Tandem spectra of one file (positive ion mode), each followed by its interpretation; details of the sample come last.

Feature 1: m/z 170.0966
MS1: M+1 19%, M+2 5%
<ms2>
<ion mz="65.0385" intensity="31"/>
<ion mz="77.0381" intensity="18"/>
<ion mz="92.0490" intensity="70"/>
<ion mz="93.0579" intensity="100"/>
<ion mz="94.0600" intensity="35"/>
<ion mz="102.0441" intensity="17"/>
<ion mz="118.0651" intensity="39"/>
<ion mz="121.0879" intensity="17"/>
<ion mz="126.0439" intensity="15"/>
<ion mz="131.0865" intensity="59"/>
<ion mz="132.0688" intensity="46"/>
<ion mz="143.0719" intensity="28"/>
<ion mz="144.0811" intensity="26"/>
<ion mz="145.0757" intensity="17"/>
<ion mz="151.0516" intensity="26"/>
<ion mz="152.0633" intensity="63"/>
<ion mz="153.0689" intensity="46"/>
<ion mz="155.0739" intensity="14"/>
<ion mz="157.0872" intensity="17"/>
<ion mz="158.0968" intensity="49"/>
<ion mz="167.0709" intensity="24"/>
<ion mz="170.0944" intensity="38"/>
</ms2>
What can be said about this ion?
The ion is C12H12N+. Confidence 1.00. Elutes at 588 s. Collision energy 15.
Peak formulas, by exact mass: m/z 153.0689 C12H9+ (NH3 lost); m/z 144.0811 C10H10N+ (C2H2 lost); m/z 131.0865 C10H11+ (C2HN lost); m/z 118.0651 C8H8N+ (C4H4 lost); m/z 92.0490 C6H6N+ (C6H6 lost); m/z 77.0381 C6H5+ (C6H7N lost); m/z 65.0385 C5H5+

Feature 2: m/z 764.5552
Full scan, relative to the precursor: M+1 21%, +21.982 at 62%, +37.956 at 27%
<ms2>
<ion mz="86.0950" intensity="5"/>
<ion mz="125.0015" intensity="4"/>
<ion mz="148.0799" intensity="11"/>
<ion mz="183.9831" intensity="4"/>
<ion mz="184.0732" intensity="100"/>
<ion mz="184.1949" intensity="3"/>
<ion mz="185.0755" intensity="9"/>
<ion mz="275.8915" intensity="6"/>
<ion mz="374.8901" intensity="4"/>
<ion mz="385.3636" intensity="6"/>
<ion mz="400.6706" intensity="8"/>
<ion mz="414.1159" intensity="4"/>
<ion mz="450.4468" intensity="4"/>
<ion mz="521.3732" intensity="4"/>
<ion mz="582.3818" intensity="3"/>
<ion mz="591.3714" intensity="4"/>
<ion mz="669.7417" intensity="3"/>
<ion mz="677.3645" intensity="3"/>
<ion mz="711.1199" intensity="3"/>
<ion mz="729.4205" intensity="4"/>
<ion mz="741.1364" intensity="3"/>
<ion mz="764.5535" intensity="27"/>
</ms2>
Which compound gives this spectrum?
Lipid: PC O-36:6 (C44H78NO7P, [M+H]+). Elutes at 650 s. Collision energy 15.
Peak formulas, by exact mass: m/z 764.5535 C44H79NO7P+ (precursor); m/z 184.0732 C5H15NO4P+; m/z 86.0950 C5H12N+

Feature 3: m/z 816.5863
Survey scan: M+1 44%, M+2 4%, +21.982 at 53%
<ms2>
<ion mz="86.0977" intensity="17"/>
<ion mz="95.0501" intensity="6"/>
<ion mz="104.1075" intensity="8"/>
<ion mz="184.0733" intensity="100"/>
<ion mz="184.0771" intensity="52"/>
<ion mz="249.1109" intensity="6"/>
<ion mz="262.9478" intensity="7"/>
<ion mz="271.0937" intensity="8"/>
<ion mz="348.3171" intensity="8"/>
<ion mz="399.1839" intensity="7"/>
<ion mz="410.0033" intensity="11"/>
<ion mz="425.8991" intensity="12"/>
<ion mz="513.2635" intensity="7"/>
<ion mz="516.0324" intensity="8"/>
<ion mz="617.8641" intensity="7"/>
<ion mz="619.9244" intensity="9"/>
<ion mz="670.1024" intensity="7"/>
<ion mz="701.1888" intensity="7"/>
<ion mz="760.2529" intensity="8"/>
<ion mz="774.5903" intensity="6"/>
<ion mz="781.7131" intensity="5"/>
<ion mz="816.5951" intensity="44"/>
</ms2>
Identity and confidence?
Level 3: PC O-40:8 | C48H82NO7P | [M+H]+. Elutes at 654 s. Collision energy 15.
Peak formulas, by exact mass: m/z 816.5951 C48H83NO7P+ (precursor); m/z 271.0937 C9H20O7P+; m/z 249.1109 C14H17O4+; m/z 184.0771 C12H10NO+; m/z 184.0733 C5H15NO4P+; m/z 104.1075 C5H14NO+; m/z 95.0501 C6H7O+; m/z 86.0977 C5H12N+

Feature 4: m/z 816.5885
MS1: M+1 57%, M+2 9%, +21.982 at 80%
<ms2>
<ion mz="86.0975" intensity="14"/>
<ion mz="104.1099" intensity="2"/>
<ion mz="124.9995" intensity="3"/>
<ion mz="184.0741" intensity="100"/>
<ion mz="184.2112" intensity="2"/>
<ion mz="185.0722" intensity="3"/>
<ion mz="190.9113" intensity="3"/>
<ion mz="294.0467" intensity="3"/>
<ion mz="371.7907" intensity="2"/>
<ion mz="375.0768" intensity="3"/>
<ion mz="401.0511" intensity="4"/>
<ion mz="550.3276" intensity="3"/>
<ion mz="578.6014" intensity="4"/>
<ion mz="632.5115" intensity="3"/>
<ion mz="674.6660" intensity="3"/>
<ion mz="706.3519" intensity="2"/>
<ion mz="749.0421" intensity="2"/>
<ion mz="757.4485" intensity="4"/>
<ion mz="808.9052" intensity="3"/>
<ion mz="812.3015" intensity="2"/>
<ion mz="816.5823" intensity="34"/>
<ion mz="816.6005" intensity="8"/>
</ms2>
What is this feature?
Level 3: PC O-40:8 | C48H82NO7P | [M+H]+. Elutes at 674 s. Collision energy 15.
Peak formulas, by exact mass: m/z 816.5823 C48H83NO7P+ (precursor); m/z 86.0975 C5H12N+

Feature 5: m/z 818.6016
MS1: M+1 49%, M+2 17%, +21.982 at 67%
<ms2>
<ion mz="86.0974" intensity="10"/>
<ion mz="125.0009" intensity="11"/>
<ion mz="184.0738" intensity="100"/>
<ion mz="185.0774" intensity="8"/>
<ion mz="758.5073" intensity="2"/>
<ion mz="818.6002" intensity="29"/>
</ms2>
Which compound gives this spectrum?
[M+H]+ of PC O-40:7, C48H84NO7P (rule-based lipid annotation). Elutes at 681 s. Collision energy 15.
Peak formulas, by exact mass: m/z 818.6002 C48H85NO7P+ (precursor); m/z 184.0738 C5H15NO4P+; m/z 125.0009 C2H6O4P+; m/z 86.0974 C5H12N+

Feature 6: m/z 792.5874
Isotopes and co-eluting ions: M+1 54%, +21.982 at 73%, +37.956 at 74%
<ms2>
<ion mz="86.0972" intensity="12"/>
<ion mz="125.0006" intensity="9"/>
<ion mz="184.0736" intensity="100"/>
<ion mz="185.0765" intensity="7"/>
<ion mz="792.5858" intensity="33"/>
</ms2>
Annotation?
ether phosphatidylcholine; PC O-38:6; C46H82NO7P; [M+H]+. Elutes at 701 s. Collision energy 15.
Peak formulas, by exact mass: m/z 792.5858 C46H83NO7P+ (precursor); m/z 184.0736 C5H15NO4P+; m/z 125.0006 C2H6O4P+; m/z 86.0972 C5H12N+

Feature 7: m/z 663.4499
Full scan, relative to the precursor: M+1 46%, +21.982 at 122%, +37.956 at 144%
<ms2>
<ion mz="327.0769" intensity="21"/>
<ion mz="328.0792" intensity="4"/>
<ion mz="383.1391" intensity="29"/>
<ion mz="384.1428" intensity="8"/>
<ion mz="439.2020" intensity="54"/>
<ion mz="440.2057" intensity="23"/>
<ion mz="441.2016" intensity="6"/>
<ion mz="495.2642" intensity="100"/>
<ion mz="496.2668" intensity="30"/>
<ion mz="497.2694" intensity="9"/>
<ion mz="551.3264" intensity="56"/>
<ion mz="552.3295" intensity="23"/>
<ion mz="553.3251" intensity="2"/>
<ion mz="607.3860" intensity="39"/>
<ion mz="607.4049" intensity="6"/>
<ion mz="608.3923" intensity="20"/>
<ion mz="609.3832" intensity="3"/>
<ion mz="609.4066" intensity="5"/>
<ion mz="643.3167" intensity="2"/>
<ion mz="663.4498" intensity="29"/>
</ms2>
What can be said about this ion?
Level 2: Tris(2,4-di-tert-butylphenyl)phosphate | C42H63O4P | [M+H]+ | CC(C)(C)c1cc(C(C)(C)C)ccc1OP(=O)(Oc1ccc(C(C)(C)C)cc1C(C)(C)C)Oc1ccc(C(C)(C)C)cc1C(C)(C)C. Elutes at 746 s. Collision energy 15.
Peak formulas, by exact mass: m/z 663.4498 C42H64O4P+ (precursor); m/z 551.3264 C34H48O4P+; m/z 495.2642 C30H40O4P+; m/z 439.2020 C26H32O4P+; m/z 383.1391 C22H24O4P+; m/z 327.0769 C18H16O4P+

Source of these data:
Mass spectrometer: Waters SYNAPT G2-S
